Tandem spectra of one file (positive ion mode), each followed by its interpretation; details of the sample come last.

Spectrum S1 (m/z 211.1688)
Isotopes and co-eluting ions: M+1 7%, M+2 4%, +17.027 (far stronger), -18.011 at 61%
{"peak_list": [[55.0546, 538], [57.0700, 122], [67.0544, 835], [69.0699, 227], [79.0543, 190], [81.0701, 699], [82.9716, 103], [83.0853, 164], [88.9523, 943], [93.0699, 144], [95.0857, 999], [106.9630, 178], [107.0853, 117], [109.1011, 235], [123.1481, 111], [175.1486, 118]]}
Composition C13H23O2+; not identified further. RT 677 s. Collision energy 40.
Peak assignments: 55.0546 C4H7+ loss of C9H16O2 | 57.0700 C4H9+ loss of C9H14O2 | 67.0544 C5H7+ loss of C8H16O2 | 69.0699 C5H9+ loss of C8H14O2 | 79.0543 C6H7+ loss of C7H16O2 | 81.0701 C6H9+ loss of C7H14O2 | 83.0853 C6H11+ loss of C7H12O2 | 93.0699 C7H9+ loss of C6H14O2 | 95.0857 C7H11+ loss of C6H12O2 | 107.0853 C8H11+ loss of C5H12O2 | 109.1011 C8H13+ loss of C5H10O2 | 175.1486 C13H19+ loss of 2 H2O

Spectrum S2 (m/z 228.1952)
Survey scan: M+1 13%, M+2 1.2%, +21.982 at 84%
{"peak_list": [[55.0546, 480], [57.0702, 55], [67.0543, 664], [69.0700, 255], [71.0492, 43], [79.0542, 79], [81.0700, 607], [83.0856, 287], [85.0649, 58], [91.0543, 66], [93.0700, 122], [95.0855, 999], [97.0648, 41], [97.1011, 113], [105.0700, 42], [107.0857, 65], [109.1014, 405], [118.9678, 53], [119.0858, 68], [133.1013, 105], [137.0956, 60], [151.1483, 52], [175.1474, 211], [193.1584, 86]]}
Composition C13H26NO2+; not identified further. RT 683 s. Collision energy 40.
Peak assignments: 55.0546 C4H7+ loss of C9H19NO2 | 57.0702 C4H9+ loss of C9H17NO2 | 67.0543 C5H7+ loss of C8H19NO2 | 69.0700 C5H9+ loss of C8H17NO2 | 71.0492 C4H7O+ loss of C9H19NO | 79.0542 C6H7+ loss of C7H19NO2 | 81.0700 C6H9+ loss of C7H17NO2 | 83.0856 C6H11+ loss of C7H15NO2 | 85.0649 C5H9O+ loss of C8H17NO | 91.0543 C7H7+ loss of C6H19NO2 | 93.0700 C7H9+ loss of C6H17NO2 | 95.0855 C7H11+ loss of C6H15NO2 | 97.0648 C6H9O+ loss of C7H17NO | 97.1011 C7H13+ loss of C6H13NO2 | 105.0700 C8H9+ loss of C5H17NO2 | 107.0857 C8H11+ loss of C5H15NO2 | 109.1014 C8H13+ loss of C5H13NO2 | 119.0858 C9H11+ loss of C4H15NO2 | 133.1013 C10H13+ loss of C3H13NO2 | 151.1483 C11H19+ loss of C2H7NO2 | 175.1474 C13H19+ loss of 2 H2O + NH3 | 193.1584 C13H21O+ loss of H2O + NH3

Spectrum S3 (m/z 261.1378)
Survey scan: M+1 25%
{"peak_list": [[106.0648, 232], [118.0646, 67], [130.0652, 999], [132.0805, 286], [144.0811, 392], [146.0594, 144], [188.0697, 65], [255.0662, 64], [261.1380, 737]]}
Likely formula C18H16N2 ([M+H]+, ion C18H17N2+). RT 687 s. Collision energy 40.
Peak assignments: 106.0648 C7H8N+ loss of C11H9N | 118.0646 C8H8N+ loss of C10H9N | 130.0652 C9H8N+ loss of C9H9N | 132.0805 C9H10N+ loss of C9H7N | 144.0811 C10H10N+ loss of C8H7N | 261.1380 precursor
Possible structures for C18H16N2 [M+H]+ (probability): 14% C1=Nc2ccccc2C2C3CC(Nc4ccccc43)C12 | 5% 2-(1,2-dihydroquinolin-2-yl)-1,2-dihydroquinoline, C1=CC(C2C=Cc3ccccc3N2)Nc2ccccc21 | 81% other

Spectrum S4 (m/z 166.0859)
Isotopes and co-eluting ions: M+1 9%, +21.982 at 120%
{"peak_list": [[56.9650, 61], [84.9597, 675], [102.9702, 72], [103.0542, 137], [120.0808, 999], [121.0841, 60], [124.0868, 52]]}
Likely formula C9H11NO2 ([M+H]+, ion C9H12NO2+). RT 687 s. Collision energy 40.
Peak assignments: 103.0542 C8H7+ loss of CH5NO2 | 120.0808 C8H10N+ loss of CH2O2
Possible structures for C9H11NO2 [M+H]+ (probability): 42% Phenylalanine, NC(Cc1ccccc1)C(=O)O | 58% other

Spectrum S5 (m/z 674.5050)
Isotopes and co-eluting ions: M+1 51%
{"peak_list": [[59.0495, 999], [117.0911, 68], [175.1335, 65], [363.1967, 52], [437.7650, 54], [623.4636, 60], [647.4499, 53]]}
C33H68O12, seen as [M+NH4]+; assigned to PPG (11), CC(O)COC(C)COC(C)COC(C)COC(C)COC(C)COC(C)COC(C)COC(C)COC(C)COC(C)CO. Likely class: Organooxygen compounds. RT 689 s. Collision energy 40.
Peak assignments: 59.0495 C3H7O+ | 117.0911 C6H13O2+ | 175.1335 C9H19O3+
Possible structures for C33H68O12 [M+NH4]+ (probability): 90% PPG (11), CC(O)COC(C)COC(C)COC(C)COC(C)COC(C)COC(C)COC(C)COC(C)COC(C)COC(C)CO | 10% other

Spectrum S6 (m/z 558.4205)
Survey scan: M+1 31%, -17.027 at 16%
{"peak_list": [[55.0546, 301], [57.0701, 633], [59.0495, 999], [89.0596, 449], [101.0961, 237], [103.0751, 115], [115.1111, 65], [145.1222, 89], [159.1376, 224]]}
Likely formula C27H56O10 ([M+NH4]+, ion C27H60NO10+). Likely class: Organooxygen compounds. RT 690 s. Collision energy 40.
Peak assignments: 55.0546 C4H7+ | 57.0701 C4H9+ | 59.0495 C3H7O+ | 89.0596 C4H9O2+ | 101.0961 C6H13O+ | 103.0751 C5H11O2+ | 115.1111 C7H15O+ | 145.1222 C8H17O2+ | 159.1376 C9H19O2+

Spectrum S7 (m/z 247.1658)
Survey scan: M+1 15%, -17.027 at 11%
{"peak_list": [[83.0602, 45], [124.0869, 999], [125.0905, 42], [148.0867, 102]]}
Composition C12H19N6+; not identified further. RT 692 s. Collision energy 40.
Peak assignments: 83.0602 C4H7N2+ loss of C8H12N4 | 124.0869 C6H10N3+ loss of C6H9N3 | 148.0867 C8H10N3+ loss of C4H9N3

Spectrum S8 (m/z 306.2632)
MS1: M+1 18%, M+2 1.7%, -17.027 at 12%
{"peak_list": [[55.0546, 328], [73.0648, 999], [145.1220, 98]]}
Best ion formula, uncertain: C16H36NO4+. RT 699 s. Collision energy 40.
Peak assignments: 55.0546 C4H7+ | 73.0648 C4H9O+ | 145.1220 C8H17O2+ loss of C8H19NO2

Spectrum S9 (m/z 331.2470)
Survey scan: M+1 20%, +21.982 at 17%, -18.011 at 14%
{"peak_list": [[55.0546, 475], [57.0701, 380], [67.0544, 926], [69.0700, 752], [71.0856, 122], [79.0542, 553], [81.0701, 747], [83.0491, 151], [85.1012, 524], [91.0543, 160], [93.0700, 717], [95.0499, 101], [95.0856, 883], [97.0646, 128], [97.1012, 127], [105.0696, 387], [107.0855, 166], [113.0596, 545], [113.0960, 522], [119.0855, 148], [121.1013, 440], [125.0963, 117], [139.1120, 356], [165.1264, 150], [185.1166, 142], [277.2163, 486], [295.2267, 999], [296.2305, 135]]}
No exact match. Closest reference: FA 18:1;O2 ([M+H]+ 315.2530), shifted by +15.9949 (+O). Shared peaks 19, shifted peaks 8. Ion C18H35O5+, neutral C18H34O5. The scaffold is a hypothesis. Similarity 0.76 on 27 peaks. RT 701 s. Collision energy 40.
Peak assignments: 55.0546 C4H7+ | 57.0701 C4H9+ | 67.0544 C5H7+ | 69.0700 C5H9+ | 71.0856 C5H11+ | 79.0542 C6H7+ | 81.0701 C6H9+ | 83.0491 C5H7O+ | 91.0543 C7H7+ | 93.0700 C7H9+ | 95.0499 C6H7O+ | 95.0856 C7H11+ | 97.0646 C6H9O+ | 97.1012 C7H13+ | 105.0696 C8H9+ | 107.0855 C8H11+ | 113.0596 C6H9O2+ | 113.0960 C7H13O+ | 119.0855 C9H11+ | 121.1013 C9H13+ | 125.0963 C8H13O+ | 139.1120 C9H15O+ loss of C9H20O4 | 165.1264 C11H17O+ loss of C7H18O4 | 277.2163 C18H29O2+ loss of 3 H2O | 295.2267 C18H31O3+ loss of 2 H2O

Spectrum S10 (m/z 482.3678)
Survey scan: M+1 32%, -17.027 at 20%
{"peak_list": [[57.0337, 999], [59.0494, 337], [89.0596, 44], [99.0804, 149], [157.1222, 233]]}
Likely formula C24H48O8 ([M+NH4]+, ion C24H52NO8+). Likely class: Organooxygen compounds. RT 714 s. Collision energy 40.
Peak assignments: 57.0337 C3H5O+ | 59.0494 C3H7O+ | 89.0596 C4H9O2+ | 99.0804 C6H11O+ | 157.1222 C9H17O2+
Possible structures for C24H48O8 [M+NH4]+ (probability): 22% C=CCOCC(C)OCC(C)OCC(C)OCC(C)OCC(C)OCC(C)OCC(C)O (in silico) | 78% other

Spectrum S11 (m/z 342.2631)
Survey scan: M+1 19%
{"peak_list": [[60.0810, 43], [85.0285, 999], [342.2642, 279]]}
Composition C19H36NO4+; not identified further. Likely class: Fatty Acyls. RT 732 s. Collision energy 40.
Peak assignments: 60.0810 C3H10N+ | 85.0285 C4H5O2+ | 342.2642 precursor

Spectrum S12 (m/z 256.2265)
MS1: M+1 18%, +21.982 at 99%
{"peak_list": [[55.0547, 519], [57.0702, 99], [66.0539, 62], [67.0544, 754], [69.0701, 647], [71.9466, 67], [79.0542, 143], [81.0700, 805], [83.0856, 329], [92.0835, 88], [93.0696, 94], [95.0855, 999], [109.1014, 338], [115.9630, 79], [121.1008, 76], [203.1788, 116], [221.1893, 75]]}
Likely formula C15H26O2 ([M+NH4]+, ion C15H30NO2+). RT 754 s. Collision energy 40.
Peak assignments: 55.0547 C4H7+ | 57.0702 C4H9+ loss of C11H21NO2 | 67.0544 C5H7+ loss of C10H23NO2 | 69.0701 C5H9+ loss of C10H21NO2 | 79.0542 C6H7+ loss of C9H23NO2 | 81.0700 C6H9+ loss of C9H21NO2 | 83.0856 C6H11+ loss of C9H19NO2 | 93.0696 C7H9+ loss of C8H21NO2 | 95.0855 C7H11+ loss of C8H19NO2 | 109.1014 C8H13+ loss of C7H17NO2 | 121.1008 C9H13+ loss of C6H17NO2 | 203.1788 C15H23+ loss of 2 H2O + NH3 | 221.1893 C15H25O+ loss of H2O + NH3

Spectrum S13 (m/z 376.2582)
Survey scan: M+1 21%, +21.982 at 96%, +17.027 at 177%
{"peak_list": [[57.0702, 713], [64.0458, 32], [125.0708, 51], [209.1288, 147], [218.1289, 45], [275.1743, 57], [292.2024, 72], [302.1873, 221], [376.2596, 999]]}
Composition C21H34N3O3+; not identified further. RT 754 s. Collision energy 40.
Peak assignments: 57.0702 C4H9+ | 125.0708 C6H9N2O+ | 209.1288 C11H17N2O2+ loss of C10H17NO | 218.1289 C12H16N3O+ loss of C9H18O2 | 275.1743 C16H23N2O2+ loss of C5H11NO | 292.2024 C16H26N3O2+ loss of C5H8O | 376.2596 precursor

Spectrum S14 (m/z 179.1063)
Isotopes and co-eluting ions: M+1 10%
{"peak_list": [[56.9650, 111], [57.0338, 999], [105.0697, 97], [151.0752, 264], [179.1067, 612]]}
Likely formula C11H14O2 ([M+H]+, ion C11H15O2+). RT 757 s. Collision energy 40.
Peak assignments: 57.0338 C3H5O+ loss of C8H10O | 105.0697 C8H9+ loss of C3H6O2 | 151.0752 C9H11O2+ loss of C2H4 | 179.1067 precursor
Possible structures for C11H14O2 [M+H]+ (probability): 19% 1-(4-ethoxyphenyl)propan-1-one, CCOc1ccc(C(=O)CC)cc1 | 5% 5-phenylvaleric acid, O=C(O)CCCCc1ccccc1 | 76% other

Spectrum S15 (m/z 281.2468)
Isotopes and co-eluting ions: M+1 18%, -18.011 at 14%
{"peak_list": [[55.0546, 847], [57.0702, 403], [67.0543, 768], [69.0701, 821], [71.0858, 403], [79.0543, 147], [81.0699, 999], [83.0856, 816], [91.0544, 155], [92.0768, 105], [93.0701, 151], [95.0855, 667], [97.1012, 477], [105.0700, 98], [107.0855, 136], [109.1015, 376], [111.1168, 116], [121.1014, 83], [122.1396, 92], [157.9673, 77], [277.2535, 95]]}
Composition C18H33O2+; not identified further. RT 778 s. Collision energy 40.
Peak assignments: 55.0546 C4H7+ | 57.0702 C4H9+ | 67.0543 C5H7+ | 69.0701 C5H9+ | 71.0858 C5H11+ | 79.0543 C6H7+ | 81.0699 C6H9+ | 83.0856 C6H11+ loss of C12H22O2 | 91.0544 C7H7+ loss of C11H26O2 | 93.0701 C7H9+ loss of C11H24O2 | 95.0855 C7H11+ loss of C11H22O2 | 97.1012 C7H13+ loss of C11H20O2 | 105.0700 C8H9+ loss of C10H24O2 | 107.0855 C8H11+ loss of C10H22O2 | 109.1015 C8H13+ loss of C10H20O2 | 111.1168 C8H15+ loss of C10H18O2 | 121.1014 C9H13+ loss of C9H20O2

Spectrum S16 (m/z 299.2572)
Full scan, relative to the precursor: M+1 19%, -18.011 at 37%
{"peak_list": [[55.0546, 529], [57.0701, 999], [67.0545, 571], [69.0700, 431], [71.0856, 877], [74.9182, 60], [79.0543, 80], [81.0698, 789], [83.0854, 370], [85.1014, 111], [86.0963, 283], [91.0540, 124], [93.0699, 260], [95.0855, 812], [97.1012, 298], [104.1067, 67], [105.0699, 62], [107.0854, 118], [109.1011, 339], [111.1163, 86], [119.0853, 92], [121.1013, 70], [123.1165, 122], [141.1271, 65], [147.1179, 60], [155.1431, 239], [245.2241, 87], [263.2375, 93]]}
Level 2: 9,10-Dihydroxystearic acid | C18H36O4 | [M+H-H2O]+ | CCCCCCCCC(O)C(O)CCCCCCCC(=O)O Shorthand FA 18:0;O2. Branching and double-bond position are not determined by this spectrum. Class: Lipids and lipid-like molecules > Fatty Acyls. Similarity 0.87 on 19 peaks. RT 778 s. Collision energy 40.
Peak assignments: 55.0546 C4H7+ | 57.0701 C4H9+ | 67.0545 C5H7+ | 69.0700 C5H9+ | 71.0856 C5H11+ | 81.0698 C6H9+ | 83.0854 C6H11+ | 85.1014 C6H13+ | 95.0855 C7H11+ | 97.1012 C7H13+ | 109.1011 C8H13+ loss of C10H22O3 | 111.1163 C8H15+ loss of C10H20O3 | 123.1165 C9H15+ loss of C9H20O3 | 141.1271 C9H17O+ loss of C9H18O2 | 155.1431 C10H19O+ loss of C8H16O2 | 263.2375 C18H31O+ loss of 2 H2O

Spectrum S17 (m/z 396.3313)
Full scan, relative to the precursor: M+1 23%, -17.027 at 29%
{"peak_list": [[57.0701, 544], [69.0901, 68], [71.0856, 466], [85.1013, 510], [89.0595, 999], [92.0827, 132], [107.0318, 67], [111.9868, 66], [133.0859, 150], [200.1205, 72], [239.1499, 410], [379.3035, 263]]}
Likely formula C20H42O6 ([M+NH4]+, ion C20H46NO6+). Likely class: Organooxygen compounds. RT 779 s. Collision energy 40.
Peak assignments: 57.0701 C4H9+ | 71.0856 C5H11+ | 85.1013 C6H13+ | 89.0595 C4H9O2+ | 133.0859 C6H13O3+
Possible structures for C20H42O6 [M+NH4]+ (probability): 52% 2-[2-[2-[2-(2-decoxyethoxy)ethoxy]ethoxy]ethoxy]ethanol, CCCCCCCCCCOCCOCCOCCOCCOCCO | 6% CCCCC(C)CCCCOCCOCCOCCOCCOCCO | 5% CCCCCCC(C)CCOCCOCCOCCOCCOCCO | 4% CC(C)CCCCCCCOCCOCCOCCOCCOCCO | 4% CCCCCC(C)CCCOCCOCCOCCOCCOCCO | 29% other

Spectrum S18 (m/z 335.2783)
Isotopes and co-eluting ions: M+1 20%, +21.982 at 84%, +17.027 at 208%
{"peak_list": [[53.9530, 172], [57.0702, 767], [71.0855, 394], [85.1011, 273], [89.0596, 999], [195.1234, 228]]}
Composition C18H39O5+; not identified further. Likely class: Organooxygen compounds. May be an in-source fragment. RT 784 s. Collision energy 40.
Peak assignments: 57.0702 C4H9+ | 71.0855 C5H11+ | 85.1011 C6H13+ | 195.1234 C8H19O5+ loss of C10H20

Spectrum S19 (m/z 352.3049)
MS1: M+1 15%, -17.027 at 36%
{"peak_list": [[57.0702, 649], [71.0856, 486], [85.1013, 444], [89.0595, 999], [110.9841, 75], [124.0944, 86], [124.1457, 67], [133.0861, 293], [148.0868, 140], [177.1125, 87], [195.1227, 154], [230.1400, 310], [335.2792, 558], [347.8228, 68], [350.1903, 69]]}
Likely formula C18H38O5 ([M+NH4]+, ion C18H42NO5+). Likely class: Organooxygen compounds. RT 789 s. Collision energy 40.
Peak assignments: 57.0702 C4H9+ | 71.0856 C5H11+ | 85.1013 C6H13+ | 195.1227 C8H19O5+ loss of C10H23N | 335.2792 C18H39O5+ loss of NH3
Possible structures for C18H38O5 [M+NH4]+ (probability): 49% 2-[2-[2-(2-decoxyethoxy)ethoxy]ethoxy]ethanol, CCCCCCCCCCOCCOCCOCCOCCO | 6% 2-[2-[2-[2-(8-methylnonoxy)ethoxy]ethoxy]ethoxy]ethanol, CC(C)CCCCCCCOCCOCCOCCOCCO | 5% 2-[2-[2-[2-(4-methylnonoxy)ethoxy]ethoxy]ethoxy]ethanol, CCCCCC(C)CCCOCCOCCOCCOCCO | 5% 2-[2-[2-[2-(3-methylnonoxy)ethoxy]ethoxy]ethoxy]ethanol, CCCCCCC(C)CCOCCOCCOCCOCCO | 3% 2-[2-[2-[2-(5-methylnonoxy)ethoxy]ethoxy]ethoxy]ethanol, CCCCC(C)CCCCOCCOCCOCCOCCO | 32% other

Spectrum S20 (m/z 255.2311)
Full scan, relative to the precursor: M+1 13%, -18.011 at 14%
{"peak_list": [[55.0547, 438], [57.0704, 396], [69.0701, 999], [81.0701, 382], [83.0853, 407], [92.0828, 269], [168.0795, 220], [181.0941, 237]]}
Composition C16H31O2+; not identified further. RT 797 s. Collision energy 40.
Peak assignments: 55.0547 C4H7+ | 57.0704 C4H9+ loss of C12H22O2 | 69.0701 C5H9+ loss of C11H22O2 | 81.0701 C6H9+ loss of C10H22O2 | 83.0853 C6H11+ loss of C10H20O2

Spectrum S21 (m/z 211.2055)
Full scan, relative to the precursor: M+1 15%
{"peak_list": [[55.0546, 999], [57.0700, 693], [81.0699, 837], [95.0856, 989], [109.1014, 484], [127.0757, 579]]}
Composition C14H27O+; not identified further. RT 804 s. Collision energy 40.
Peak assignments: 55.0546 C4H7+ loss of C10H20O | 57.0700 C4H9+ loss of C10H18O | 81.0699 C6H9+ loss of C8H18O | 95.0856 C7H11+ loss of C7H16O | 109.1014 C8H13+ loss of C6H14O

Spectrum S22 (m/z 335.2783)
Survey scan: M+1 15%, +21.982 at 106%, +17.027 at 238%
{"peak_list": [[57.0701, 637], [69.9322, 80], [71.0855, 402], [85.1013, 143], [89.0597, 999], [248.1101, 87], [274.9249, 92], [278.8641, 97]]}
Likely formula C18H38O5 ([M+H]+, ion C18H39O5+). Likely class: Organooxygen compounds. RT 811 s. Collision energy 40.
Peak assignments: 57.0701 C4H9+ | 71.0855 C5H11+ | 85.1013 C6H13+
Possible structures for C18H38O5 [M+H]+ (probability): 46% 2-[2-[2-(2-decoxyethoxy)ethoxy]ethoxy]ethanol, CCCCCCCCCCOCCOCCOCCOCCO | 6% 2-[2-[2-[2-(3-methylnonoxy)ethoxy]ethoxy]ethoxy]ethanol, CCCCCCC(C)CCOCCOCCOCCOCCO | 48% other

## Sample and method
Sample origin: Canis lupus familiaris
Mass spectrometer: Thermo Q Exactive Orbitrap
Material: serum
This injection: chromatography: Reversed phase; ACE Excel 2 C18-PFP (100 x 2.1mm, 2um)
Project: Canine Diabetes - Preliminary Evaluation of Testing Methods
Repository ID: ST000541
